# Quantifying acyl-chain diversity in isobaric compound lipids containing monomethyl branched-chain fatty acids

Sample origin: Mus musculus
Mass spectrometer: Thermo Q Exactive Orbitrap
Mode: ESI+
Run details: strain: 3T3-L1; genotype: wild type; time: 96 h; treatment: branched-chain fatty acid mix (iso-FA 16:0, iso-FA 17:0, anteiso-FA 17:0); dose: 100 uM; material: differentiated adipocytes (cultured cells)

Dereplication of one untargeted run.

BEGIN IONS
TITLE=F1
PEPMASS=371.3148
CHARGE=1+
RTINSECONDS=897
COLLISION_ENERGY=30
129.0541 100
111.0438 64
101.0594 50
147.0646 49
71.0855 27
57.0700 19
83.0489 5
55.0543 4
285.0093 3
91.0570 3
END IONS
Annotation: Main product ions: 147.0646 C6H11O4+, 129.0541 C6H9O3+, 111.0438 C6H7O2+, 101.0594 C5H9O2+. Di(2-ethylhexyl) adipate, C22H42O4, [M+H]+, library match (level 2). SMILES CCCCC(CC)COC(=O)CCCCC(=O)OCC(CC)CCCC. Class: Lipids and lipid-like molecules > Fatty Acyls.

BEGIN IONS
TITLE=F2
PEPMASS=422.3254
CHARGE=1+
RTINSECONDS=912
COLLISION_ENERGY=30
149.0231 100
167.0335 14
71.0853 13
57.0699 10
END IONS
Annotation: Ion C25H44NO4+, likely [M+NH4]+ of C25H40O4; structure open. Class: Benzene and substituted derivatives. Confidence 0.94.

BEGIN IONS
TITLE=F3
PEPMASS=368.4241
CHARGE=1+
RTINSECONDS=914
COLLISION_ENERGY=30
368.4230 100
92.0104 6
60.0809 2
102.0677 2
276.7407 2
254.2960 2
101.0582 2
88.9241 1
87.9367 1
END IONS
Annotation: Not annotated.

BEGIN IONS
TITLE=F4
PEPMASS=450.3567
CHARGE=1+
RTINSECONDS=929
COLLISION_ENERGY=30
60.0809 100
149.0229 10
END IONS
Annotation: Composition C27H48NO4+; not identified further. Confidence 0.97.

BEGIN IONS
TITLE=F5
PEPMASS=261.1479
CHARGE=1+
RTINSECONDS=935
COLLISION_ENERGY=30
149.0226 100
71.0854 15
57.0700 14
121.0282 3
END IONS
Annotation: Composition C16H21O3+; not identified further. Class: Benzene and substituted derivatives. Confidence 1.00.

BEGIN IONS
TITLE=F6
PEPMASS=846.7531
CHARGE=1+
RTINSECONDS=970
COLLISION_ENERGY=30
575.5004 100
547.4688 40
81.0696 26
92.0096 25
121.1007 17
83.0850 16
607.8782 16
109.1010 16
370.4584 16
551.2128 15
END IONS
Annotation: Lipid: TG 50:3 (C53H96O6, [M+NH4]+).

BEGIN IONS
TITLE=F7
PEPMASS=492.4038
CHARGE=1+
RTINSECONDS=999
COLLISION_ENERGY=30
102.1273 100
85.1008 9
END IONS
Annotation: Ion formula probably C30H54NO4+. Confidence 0.81.

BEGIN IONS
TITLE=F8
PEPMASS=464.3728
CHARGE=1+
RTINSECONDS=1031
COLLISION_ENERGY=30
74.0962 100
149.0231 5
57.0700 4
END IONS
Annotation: Ion formula probably C28H50NO4+. Confidence 0.78.

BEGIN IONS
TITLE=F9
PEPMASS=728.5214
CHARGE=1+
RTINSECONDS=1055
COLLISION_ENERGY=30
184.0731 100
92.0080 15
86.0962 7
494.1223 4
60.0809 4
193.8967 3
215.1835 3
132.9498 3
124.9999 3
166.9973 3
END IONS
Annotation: Fragment formulas: 184.0731 C5H15NO4P+, 86.0962 C5H12N+. Level 3: PC 32:3 | C40H74NO8P | [M+H]+.

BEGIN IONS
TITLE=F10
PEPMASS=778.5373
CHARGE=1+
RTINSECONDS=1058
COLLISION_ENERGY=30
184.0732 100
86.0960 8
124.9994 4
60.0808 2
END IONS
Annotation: [M+H]+ of PC 36:6, C44H76NO8P (rule-based lipid annotation).

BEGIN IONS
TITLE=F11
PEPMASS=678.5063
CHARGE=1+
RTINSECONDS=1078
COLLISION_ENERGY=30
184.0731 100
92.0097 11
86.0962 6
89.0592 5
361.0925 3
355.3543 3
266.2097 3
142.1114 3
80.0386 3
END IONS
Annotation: PC 28:0, C36H72NO8P, [M+H]+; phosphatidylcholine by its class-specific fragments.

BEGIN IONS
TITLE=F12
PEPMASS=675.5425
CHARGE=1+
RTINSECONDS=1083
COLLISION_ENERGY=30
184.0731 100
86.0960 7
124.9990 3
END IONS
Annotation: Fragments are those of a sphingomyelin. Mass fits SM 32:1;O2, C37H75N2O6P, as [M+H]+.

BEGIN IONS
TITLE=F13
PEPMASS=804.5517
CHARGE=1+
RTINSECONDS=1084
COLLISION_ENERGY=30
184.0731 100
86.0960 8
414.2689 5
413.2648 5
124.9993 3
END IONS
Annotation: Peaks explained: 413.2648 C19H42O7P+, 184.0731 C5H15NO4P+, 86.0960 C5H12N+. Lipid: PC 38:7 (C46H78NO8P, [M+H]+).

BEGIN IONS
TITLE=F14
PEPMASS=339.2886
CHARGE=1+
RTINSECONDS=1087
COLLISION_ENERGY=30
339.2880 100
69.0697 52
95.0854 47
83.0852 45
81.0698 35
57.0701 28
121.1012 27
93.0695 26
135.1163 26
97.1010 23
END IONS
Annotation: Fragment formulas: 95.0854 C7H11+, 83.0852 C6H11+, 81.0698 C6H9+, 69.0697 C5H9+. Composition C21H39O3+; not identified further. Class: Glycerolipids. May be an in-source fragment. Confidence 1.00.

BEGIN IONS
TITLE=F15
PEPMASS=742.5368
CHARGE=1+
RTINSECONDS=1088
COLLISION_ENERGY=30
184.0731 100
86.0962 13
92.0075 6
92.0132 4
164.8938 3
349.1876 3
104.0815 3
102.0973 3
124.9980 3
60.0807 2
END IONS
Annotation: Main product ions: 184.0731 C5H15NO4P+, 86.0962 C5H12N+. Composition C41H77NO8P+; not identified further. Class: Glycerophospholipids. Confidence 1.00.

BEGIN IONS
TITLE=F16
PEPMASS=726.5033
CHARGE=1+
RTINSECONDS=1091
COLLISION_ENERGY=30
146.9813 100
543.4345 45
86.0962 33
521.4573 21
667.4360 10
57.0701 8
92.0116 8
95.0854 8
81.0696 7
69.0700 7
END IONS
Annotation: [M+Na]+ of PC 30:1, C38H74NO8P. Confidence 0.96.

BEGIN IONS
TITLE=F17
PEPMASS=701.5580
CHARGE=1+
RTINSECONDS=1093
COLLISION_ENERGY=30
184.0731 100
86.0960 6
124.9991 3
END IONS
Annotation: [M+H]+ of SM 34:2;O2, C39H77N2O6P (rule-based lipid annotation).

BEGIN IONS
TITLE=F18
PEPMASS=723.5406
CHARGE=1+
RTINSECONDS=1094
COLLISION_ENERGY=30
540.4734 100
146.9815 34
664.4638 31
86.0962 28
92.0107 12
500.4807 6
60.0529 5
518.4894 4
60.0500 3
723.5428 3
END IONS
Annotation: [M+Na]+ of SM 34:2;O2, C39H77N2O6P. Confidence 0.99.

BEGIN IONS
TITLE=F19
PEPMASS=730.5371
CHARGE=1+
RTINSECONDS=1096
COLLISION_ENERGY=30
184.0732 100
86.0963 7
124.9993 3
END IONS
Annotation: Main product ions: 184.0732 C5H15NO4P+, 86.0963 C5H12N+. Composition C40H77NO8P+; not identified further. Class: Glycerophospholipids. Confidence 1.00.

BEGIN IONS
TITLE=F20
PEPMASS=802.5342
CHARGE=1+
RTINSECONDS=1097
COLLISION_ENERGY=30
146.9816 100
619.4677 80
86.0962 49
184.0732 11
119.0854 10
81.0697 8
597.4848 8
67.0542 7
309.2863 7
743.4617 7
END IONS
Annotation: Ion C44H78NNaO8P+, likely [M+Na]+ of C44H78NO8P; structure open. Class: Glycerophospholipids. Confidence 0.92.

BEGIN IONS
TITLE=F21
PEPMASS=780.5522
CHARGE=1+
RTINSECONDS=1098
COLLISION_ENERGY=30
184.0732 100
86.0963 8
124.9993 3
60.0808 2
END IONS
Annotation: Ion C44H79NO8P+, likely [M+H]+ of C44H78NO8P; structure open. Class: Glycerophospholipids. Confidence 1.00.

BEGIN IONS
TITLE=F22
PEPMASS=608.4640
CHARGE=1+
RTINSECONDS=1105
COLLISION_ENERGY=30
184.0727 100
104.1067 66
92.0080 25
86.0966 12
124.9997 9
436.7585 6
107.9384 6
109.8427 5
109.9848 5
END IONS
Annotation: Lipid: LPC 24:0 (C32H66NO7P, [M+H]+).

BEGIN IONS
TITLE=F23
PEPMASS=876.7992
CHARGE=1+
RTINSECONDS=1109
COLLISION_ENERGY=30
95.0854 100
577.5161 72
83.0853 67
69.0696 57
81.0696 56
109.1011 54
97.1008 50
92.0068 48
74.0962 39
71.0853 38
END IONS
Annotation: Composition C55H106NO6+; not identified further. Confidence 0.91.

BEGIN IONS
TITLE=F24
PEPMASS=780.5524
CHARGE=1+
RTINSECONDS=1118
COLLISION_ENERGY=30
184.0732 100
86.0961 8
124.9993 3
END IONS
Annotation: Main product ions: 184.0732 C5H15NO4P+, 86.0961 C5H12N+. Ion C44H79NO8P+, likely [M+H]+ of C44H78NO8P; structure open. Class: Glycerophospholipids. Confidence 1.00.

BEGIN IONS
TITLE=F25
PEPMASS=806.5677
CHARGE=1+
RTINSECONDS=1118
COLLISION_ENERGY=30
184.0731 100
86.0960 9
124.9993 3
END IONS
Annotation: [M+H]+ of PC 38:6, C46H80NO8P. Confidence 0.98.

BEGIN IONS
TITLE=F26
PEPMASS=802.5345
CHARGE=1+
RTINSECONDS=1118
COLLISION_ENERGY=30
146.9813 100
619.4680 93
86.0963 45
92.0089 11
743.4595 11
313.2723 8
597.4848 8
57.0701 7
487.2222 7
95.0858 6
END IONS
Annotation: Ion C44H78NNaO8P+, likely [M+Na]+ of C44H78NO8P; structure open. Class: Glycerophospholipids. Confidence 0.94.

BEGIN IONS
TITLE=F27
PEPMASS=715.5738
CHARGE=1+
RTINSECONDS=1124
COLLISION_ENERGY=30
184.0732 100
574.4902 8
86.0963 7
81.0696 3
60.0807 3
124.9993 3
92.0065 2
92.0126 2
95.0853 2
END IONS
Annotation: SM 35:2;O2, C40H79N2O6P, [M+H]+; sphingomyelin by its class-specific fragments.

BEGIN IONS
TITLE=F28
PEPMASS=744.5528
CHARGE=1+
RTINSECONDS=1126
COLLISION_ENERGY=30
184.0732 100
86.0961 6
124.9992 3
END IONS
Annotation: Peaks explained: 184.0732 C5H15NO4P+, 86.0961 C5H12N+. Ion C41H79NO8P+, likely [M+H]+ of C41H78NO8P; structure open. Class: Glycerophospholipids. Confidence 1.00.

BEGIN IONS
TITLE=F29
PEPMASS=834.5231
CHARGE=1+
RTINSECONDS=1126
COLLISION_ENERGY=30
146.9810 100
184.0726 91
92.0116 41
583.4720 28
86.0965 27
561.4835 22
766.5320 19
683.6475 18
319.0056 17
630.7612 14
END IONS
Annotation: No confident match or formula.

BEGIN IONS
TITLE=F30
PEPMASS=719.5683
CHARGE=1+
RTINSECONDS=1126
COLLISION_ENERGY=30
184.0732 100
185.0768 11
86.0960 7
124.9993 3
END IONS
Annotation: Ion C39H80N2O7P+, likely [M+H]+ of C39H79N2O7P; structure open. Confidence 0.91.
